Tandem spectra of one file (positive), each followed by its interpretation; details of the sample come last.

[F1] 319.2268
81.0700	520	C6H9+
93.0698	397	C7H9+
95.0856	402	C7H11+
97.0648	230	C6H9O+
105.0699	232	C8H9+
107.0856	522	C8H11+
109.0648	271	C7H9O+
109.1012	492	C8H13+
111.0803	206
119.0856	480	C9H11+
121.1012	623
131.0855	192	C10H11+ loss of C10H20O3
133.1011	446
135.0804	286	C9H11O+ loss of C11H20O2
135.1166	275	C10H15+ loss of C10H16O3
137.0962	295	C9H13O+ loss of C11H18O2
143.0855	188	C11H11+ loss of C9H20O3
145.1012	371
147.1169	358	C11H15+ loss of C9H16O3
149.0965	250	C10H13O+ loss of C10H18O2
151.0755	219
151.1118	281	C10H15O+ loss of C10H16O2
157.1013	202	C12H13+ loss of C8H18O3
159.1170	560
161.0962	555	C11H13O+ loss of C9H18O2
163.1124	256	C11H15O+ loss of C9H16O2
171.1167	208	C13H15+ loss of C7H16O3
173.1322	350	C13H17+ loss of C7H14O3
175.1480	244	C13H19+ loss of C7H12O3
199.1481	320
217.1588	529
245.1532	297	C16H21O2+ loss of C4H10O
273.1848	345
301.1792	535
301.2160	999	C20H29O2+ loss of H2O
319.2263	963	C20H31O3+ (precursor)
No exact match. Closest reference: 6-Oxocativic acid, CC1=CC(=O)C2C(C)(C)CCCC2(C)C1CCC(C)CC(=O)O ([M+H]+ 321.2424), shifted by -2.0157 (-H2). Formula C20H30O3, [M+H]+. Treat the relationship as a lead only. RT = 9.5 min

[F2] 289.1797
81.0700	49	C6H9+
95.0857	60	C7H11+ loss of C11H14O3
105.0698	34
107.0854	42	C8H11+ loss of C10H14O3
109.1011	37
119.0855	37
121.1012	45
131.0855	34
133.1010	45
143.0856	83	C11H11+ loss of C7H14O3
145.1009	59
147.1168	33
156.0937	65
157.1010	56	C12H13+ loss of C6H12O3
159.1171	51
161.0961	417	C11H13O+ loss of C7H12O2
161.1328	33
171.1168	999	C13H15+ loss of C5H10O3
173.0965	74	C12H13O+ loss of C6H12O2
175.0759	37
175.1116	89	C12H15O+ loss of C6H10O2
183.1169	45	C14H15+ loss of C4H10O3
185.1323	68	C14H17+ loss of C4H8O3
187.1115	60	C13H15O+ loss of C5H10O2
187.1481	104	C14H19+ loss of C4H6O3
189.1273	268	C13H17O+ loss of C5H8O2
197.0959	69
211.1482	54	C16H19+ loss of C2H6O3
215.1068	37
225.1642	36
229.1586	166	C16H21O+ loss of C2H4O2
231.1380	64	C15H19O2+ loss of C3H6O
243.1743	40	C17H23O+ loss of CH2O2
253.1587	59	C18H21O+ loss of 2 H2O
271.1691	240	C18H23O2+ loss of H2O
289.1797	739	C18H25O3+ (precursor)
The ion is C18H25O3+. Estimated probability 1.00. RT = 9.5 min

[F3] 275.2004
81.0700	117	C6H9+ loss of C12H18O2
85.0649	110	C5H9O+ loss of C13H18O
93.0698	113	C7H9+ loss of C11H18O2
95.0854	210	C7H11+ loss of C11H16O2
105.0700	175	C8H9+ loss of C10H18O2
107.0857	170	C8H11+ loss of C10H16O2
109.1012	101	C8H13+ loss of C10H14O2
119.0855	355	C9H11+ loss of C9H16O2
121.1010	148
123.1166	93	C9H15+ loss of C9H12O2
131.0851	160	C10H11+ loss of C8H16O2
133.1010	264
135.0808	137	C9H11O+ loss of C9H16O
143.0855	100	C11H11+ loss of C7H16O2
145.1011	239
147.1163	150	C11H15+ loss of C7H12O2
151.0754	145	C9H11O2+ loss of C9H16
157.1013	204	C12H13+ loss of C6H14O2
159.1169	231
163.1117	77	C11H15O+ loss of C7H12O
169.1009	132
171.1164	150	C13H15+ loss of C5H12O2
173.1324	415	C13H17+ loss of C5H10O2
175.1481	363	C13H19+ loss of C5H8O2
183.1169	320
187.1475	119	C14H19+ loss of C4H8O2
197.1320	190	C15H17+ loss of C3H10O2
199.1479	202	C15H19+ loss of C3H8O2
201.1268	95	C14H17O+ loss of C4H10O
215.1429	102	C15H19O+ loss of C3H8O
215.1793	115	C16H23+ loss of C2H4O2
217.1584	84	C15H21O+ loss of C3H6O
239.1794	565	C18H23+ loss of 2 H2O
257.1537	75
257.1899	999	C18H25O+ loss of H2O
275.2002	940	C18H27O2+ (precursor)
Likely formula C18H26O2 ([M+H]+, ion C18H27O2+). Estimated probability 0.95. RT = 9.5 min.
Possible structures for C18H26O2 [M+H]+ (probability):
0.41 Nandrolone, CC12CCC3C4CCC(=O)C=C4CCC3C1CCC2O
0.59 none of these

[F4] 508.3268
86.0965	32
104.1070	999	C5H14NO+
109.1013	24
132.1019	168	C6H14NO2+
508.3268	713	C28H46NO7+ (precursor)
The ion is C28H46NO7+. Estimated probability 0.93. RT = 9.6 min

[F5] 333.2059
81.0700	189	C6H9+
85.0648	84
93.0700	132	C7H9+
95.0491	92	C6H7O+
95.0855	290	C7H11+
105.0700	132	C8H9+
107.0855	253	C8H11+
109.1013	227	C8H13+
111.0805	94
119.0855	191	C9H11+
121.1011	152
123.1169	77	C9H15+
133.1013	138
135.1162	80	C10H15+ loss of C10H14O4
145.1014	166
147.1170	134	C11H15+ loss of C9H14O4
149.0962	137	C10H13O+ loss of C10H16O3
157.1013	146	C12H13+ loss of C8H16O4
159.1170	141
161.0965	89	C11H13O+ loss of C9H16O3
169.1015	86
171.1168	136	C13H15+ loss of C7H14O4
173.1333	158	C13H17+ loss of C7H12O4
175.1118	87	C12H15O+ loss of C8H14O3
177.1272	92	C12H17O+ loss of C8H12O3
185.1327	141	C14H17+ loss of C6H12O4
231.1377	90
233.1533	98
251.1797	77
269.1896	148	C19H25O+ loss of CH2O2 + H2O
273.1846	125	C18H25O2+ loss of C2H4O2
287.1999	155	C19H27O2+ loss of CH2O2
297.1852	443	C20H25O2+ loss of 2 H2O
315.1953	443	C20H27O3+ loss of H2O
315.2324	140
333.2044	999	C20H29O4+ (precursor)
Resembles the [M+H-H2O]+ spectrum of 12,15-dihydroxy-7-methyl-8-oxabicyclo[11.3.0]hexadeca-2,10-dien-9-one (CC1CCCC=CC2CC(O)CC2C(O)C=CC(=O)O1, m/z 263.1642); the precursor differs by +C4H6O. That gives C20H29O4+. Treat the relationship as a lead only. RT = 9.6 min

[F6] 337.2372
81.0699	217	C6H9+
85.0648	136	C5H9O+
95.0855	227	C7H11+
107.0854	154	C8H11+
109.1012	290	C8H13+
119.0850	113	C9H11+
121.1012	340
123.0805	90	C8H11O+
123.1168	368	C9H15+
125.0962	138	C8H13O+
131.0856	89	C10H11+
133.1015	139
135.0806	99	C9H11O+
137.0960	97	C9H13O+
145.1010	122
147.1169	92	C11H15+ loss of C9H18O4
149.0961	252	C10H13O+ loss of C10H20O3
151.1118	999	C10H15O+ loss of C10H18O3
159.1169	175
161.1321	109	C12H17+ loss of C8H16O4
167.1066	135	C10H15O2+ loss of C10H18O2
173.1327	160	C13H17+ loss of C7H16O4
177.0909	160	C11H13O2+ loss of C9H20O2
181.1225	89	C11H17O2+ loss of C9H16O2
195.1013	552	C11H15O3+ loss of C9H18O
219.1381	93	C14H19O2+ loss of C6H14O2
245.1536	90
255.2107	94	C19H27+ loss of CH6O4
259.2057	96	C18H27O+ loss of C2H6O3
273.2211	178	C19H29O+ loss of CH2O2 + H2O
275.1996	118	C18H27O2+ loss of C2H6O2
283.2058	103	C20H27O+ loss of 3 H2O
289.2159	149	C19H29O2+ loss of CH4O2
301.2156	572	C20H29O2+ loss of 2 H2O
319.2268	728	C20H31O3+ loss of H2O
337.2351	192	C20H33O4+ (precursor)
The ion is C20H33O4+. Estimated probability 1.00. RT = 9.6 min

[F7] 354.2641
81.0701	146	C6H9+
83.0494	69	C5H7O+
83.0858	60	C6H11+
93.0701	68	C7H9+
95.0855	207	C7H11+
107.0855	128	C8H11+
109.1013	171	C8H13+
119.0855	127	C9H11+
121.1014	178
133.1014	72
135.1169	74	C10H15+
147.1166	51	C11H15+
149.1326	48	C11H17+
163.1121	56	C11H15O+ loss of C9H21NO3
165.1269	55	C11H17O+ loss of C9H19NO3
173.1321	51	C13H17+ loss of C7H19NO4
175.1487	74	C13H19+ loss of C7H17NO4
177.1635	525	C13H21+ loss of C7H15NO4
217.1588	60
219.1743	133	C15H23O+ loss of C5H13NO3
235.1698	58	C15H23O2+ loss of C5H13NO2
237.1846	180	C15H25O2+ loss of C5H11NO2
245.1533	80
259.2058	244	C18H27O+ loss of C2H9NO3
263.1653	49
277.2164	188	C18H29O2+ loss of C2H7NO2
283.2043	120
291.1954	60	C18H27O3+ loss of C2H9NO
301.1845	57
301.2154	999	C20H29O2+ loss of 2 H2O + NH3
313.1746	56
319.1885	120
319.2257	635	C20H31O3+ loss of H2O + NH3
337.1996	104
337.2367	739	C20H33O4+ loss of NH3
354.2651	218	C20H36NO4+ (precursor)
Likely formula C20H32O4 ([M+NH4]+, ion C20H36NO4+). Estimated probability 0.98. RT = 9.6 min

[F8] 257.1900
81.0701	172	C6H9+ loss of C12H16O
83.0856	63	C6H11+ loss of C12H14O
93.0699	95	C7H9+ loss of C11H16O
95.0854	219	C7H11+ loss of C11H14O
105.0700	94	C8H9+ loss of C10H16O
107.0855	107	C8H11+ loss of C10H14O
109.0648	76	C7H9O+ loss of C11H16
109.1011	173	C8H13+ loss of C10H12O
119.0854	175	C9H11+ loss of C9H14O
121.1012	133
123.1167	67	C9H15+ loss of C9H10O
131.0851	94	C10H11+ loss of C8H14O
133.1011	216
135.0803	70	C9H11O+ loss of C9H14
143.0855	175	C11H11+ loss of C7H14O
145.1011	310
147.1170	90	C11H15+ loss of C7H10O
151.1117	161	C10H15O+ loss of C8H10
157.1013	282	C12H13+ loss of C6H12O
159.1167	214
169.1015	149	C13H13+ loss of C5H12O
171.1166	205	C13H15+ loss of C5H10O
173.1326	186	C13H17+ loss of C5H8O
175.1481	234	C13H19+ loss of C5H6O
183.1166	277	C14H15+ loss of C4H10O
187.1482	78	C14H19+ loss of C4H6O
197.1325	267	C15H17+ loss of C3H8O
199.1480	466	C15H19+ loss of C3H6O
201.1275	100	C14H17O+ loss of C4H8
204.1829	99
211.1477	101	C16H19+ loss of C2H6O
213.1638	70	C16H21+ loss of C2H4O
221.1541	62
239.1792	481	C18H23+ loss of H2O
240.0967	74
257.1900	999	C18H25O+ (precursor)
The ion is C18H25O+. Estimated probability 1.00. RT = 9.6 min

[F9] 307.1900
81.0701	170	C6H9+
93.0700	137	C7H9+
95.0857	265	C7H11+
97.0648	128	C6H9O+
105.0698	195	C8H9+
107.0855	253	C8H11+
109.0645	163	C7H9O+ loss of C11H18O3
109.1012	257	C8H13+ loss of C10H14O4
119.0859	192	C9H11+ loss of C9H16O4
121.0648	116	C8H9O+ loss of C10H18O3
121.1010	415
123.0806	371	C8H11O+ loss of C10H16O3
125.0961	114	C8H13O+ loss of C10H14O3
133.1010	247
135.1168	117	C10H15+ loss of C8H12O4
137.0963	111	C9H13O+ loss of C9H14O3
145.1009	153
147.1170	151	C11H15+ loss of C7H12O4
159.1168	130
161.1324	154	C12H17+ loss of C6H10O4
163.1118	127	C11H15O+ loss of C7H12O3
167.0703	999	C9H11O3+ loss of C9H16O
173.1320	131	C13H17+ loss of C5H10O4
179.1067	128	C11H15O2+ loss of C7H12O2
187.1481	127	C14H19+ loss of C4H8O4
201.1638	129	C15H21+ loss of C3H6O4
229.1588	121	C16H21O+ loss of C2H6O3
233.1537	145	C15H21O2+ loss of C3H6O2
243.1737	213	C17H23O+ loss of CH2O2 + H2O
247.1698	142	C16H23O2+ loss of C2H4O2
261.1847	239	C17H25O2+ loss of CH2O2
271.1690	257	C18H23O2+ loss of 2 H2O
271.2051	131
289.1797	784	C18H25O3+ loss of H2O
289.2157	369
307.1894	645	C18H27O4+ (precursor)
The ion is C18H27O4+. Estimated probability 1.00. RT = 9.6 min

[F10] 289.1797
81.0701	64	C6H9+
95.0855	86	C7H11+ loss of C11H14O3
107.0855	72	C8H11+ loss of C10H14O3
109.0648	62	C7H9O+ loss of C11H16O2
109.1013	60	C8H13+ loss of C10H12O3
119.0857	70	C9H11+ loss of C9H14O3
133.1011	58
135.0802	63	C9H11O+ loss of C9H14O2
145.0646	65	C10H9O+ loss of C8H16O2
145.1012	71
157.1014	58	C12H13+ loss of C6H12O3
159.0806	60	C11H11O+ loss of C7H14O2
159.1166	71
161.0962	91	C11H13O+ loss of C7H12O2
161.1326	57	C12H17+ loss of C6H8O3
165.0912	84	C10H13O2+ loss of C8H12O
169.1012	65	C13H13+ loss of C5H12O3
171.1169	243	C13H15+ loss of C5H10O3
173.0961	150	C12H13O+ loss of C6H12O2
173.1318	62	C13H17+ loss of C5H8O3
183.1167	79	C14H15+ loss of C4H10O3
185.1324	97	C14H17+ loss of C4H8O3
187.1120	78	C13H15O+ loss of C5H10O2
187.1481	94	C14H19+ loss of C4H6O3
189.1274	99	C13H17O+ loss of C5H8O2
195.1168	104	C15H15+ loss of C3H10O3
205.0859	119	C12H13O3+ loss of C6H12
211.1483	95	C16H19+ loss of C2H6O3
229.1588	186	C16H21O+ loss of C2H4O2
231.1376	58	C15H19O2+ loss of C3H6O
233.1164	62	C14H17O3+ loss of C4H8
243.1745	58	C17H23O+ loss of CH2O2
247.1693	73	C16H23O2+ loss of C2H2O
253.1587	58	C18H21O+ loss of 2 H2O
271.1693	277	C18H23O2+ loss of H2O
289.1797	999	C18H25O3+ (precursor)
The ion is C18H25O3+. Estimated probability 1.00. RT = 9.8 min

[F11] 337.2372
81.0701	681	C6H9+
85.0648	510	C5H9O+
93.0699	504	C7H9+
95.0856	905	C7H11+
97.0649	179	C6H9O+
107.0857	596	C8H11+
109.0645	364	C7H9O+
109.1011	794	C8H13+
119.0854	645	C9H11+
121.1013	758
123.0803	347	C8H11O+
123.1167	455	C9H15+
125.0966	214	C8H13O+
131.0858	193	C10H11+
133.1012	699
135.0807	382	C9H11O+
135.1170	527	C10H15+
137.0958	181	C9H13O+
145.1013	424
147.1169	579	C11H15+ loss of C9H18O4
151.1120	206	C10H15O+ loss of C10H18O3
159.1172	550
161.1328	449	C12H17+ loss of C8H16O4
163.1112	437	C11H15O+ loss of C9H18O3
171.1171	353	C13H15+ loss of C7H18O4
173.1322	397	C13H17+ loss of C7H16O4
185.1325	330	C14H17+ loss of C6H16O4
187.1482	431	C14H19+ loss of C6H14O4
199.1482	177
221.1538	192	C14H21O2+ loss of C6H12O2
245.1532	440
277.2155	198	C18H29O2+ loss of C2H4O2
301.1819	247
301.2152	894	C20H29O2+ loss of 2 H2O
319.2282	889
337.2326	999
The ion is C20H33O4+. Estimated probability 1.00. RT = 9.8 min

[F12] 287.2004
81.0701	159	C6H9+
91.0542	118	C7H7+ loss of C12H20O2
93.0699	127	C7H9+ loss of C12H18O2
95.0857	216	C7H11+ loss of C12H16O2
105.0698	137	C8H9+ loss of C11H18O2
107.0855	223	C8H11+ loss of C11H16O2
109.1012	59	C8H13+ loss of C11H14O2
119.0856	184	C9H11+ loss of C10H16O2
121.1012	243
123.1170	68	C9H15+ loss of C10H12O2
125.0964	55	C8H13O+ loss of C11H14O
131.0853	128	C10H11+ loss of C9H16O2
133.1012	187
143.0858	59	C11H11+ loss of C8H16O2
145.1015	253
147.1169	65	C11H15+ loss of C8H12O2
149.0959	54	C10H13O+ loss of C9H14O
149.1321	58	C11H17+ loss of C8H10O2
157.1012	162	C12H13+ loss of C7H14O2
159.1169	288
161.1327	57	C12H17+ loss of C7H10O2
171.0800	53	C12H11O+ loss of C7H16O
171.1170	159	C13H15+ loss of C6H12O2
173.1324	318	C13H17+ loss of C6H10O2
185.1327	208	C14H17+ loss of C5H10O2
187.1478	70	C14H19+ loss of C5H8O2
189.1277	54	C13H17O+ loss of C6H10O
199.1481	185	C15H19+ loss of C4H8O2
213.1634	110	C16H21+ loss of C3H6O2
227.1440	115	C16H19O+ loss of C3H8O
227.1802	154	C17H23+ loss of C2H4O2
241.1954	129	C18H25+ loss of CH2O2
269.1529	128
269.1902	224	C19H25O+ loss of H2O
269.2258	133
287.2000	999	C19H27O2+ (precursor)
The ion is C19H27O2+. Estimated probability 1.00. RT = 9.8 min

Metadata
Source given for the study: environmental samples
Acquired on: Q Exactive
Extract: solid phase extraction (PPL), methanol
Method: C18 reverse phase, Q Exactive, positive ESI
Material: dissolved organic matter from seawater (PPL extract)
Data set: Lab ETNP 2017 and 2018
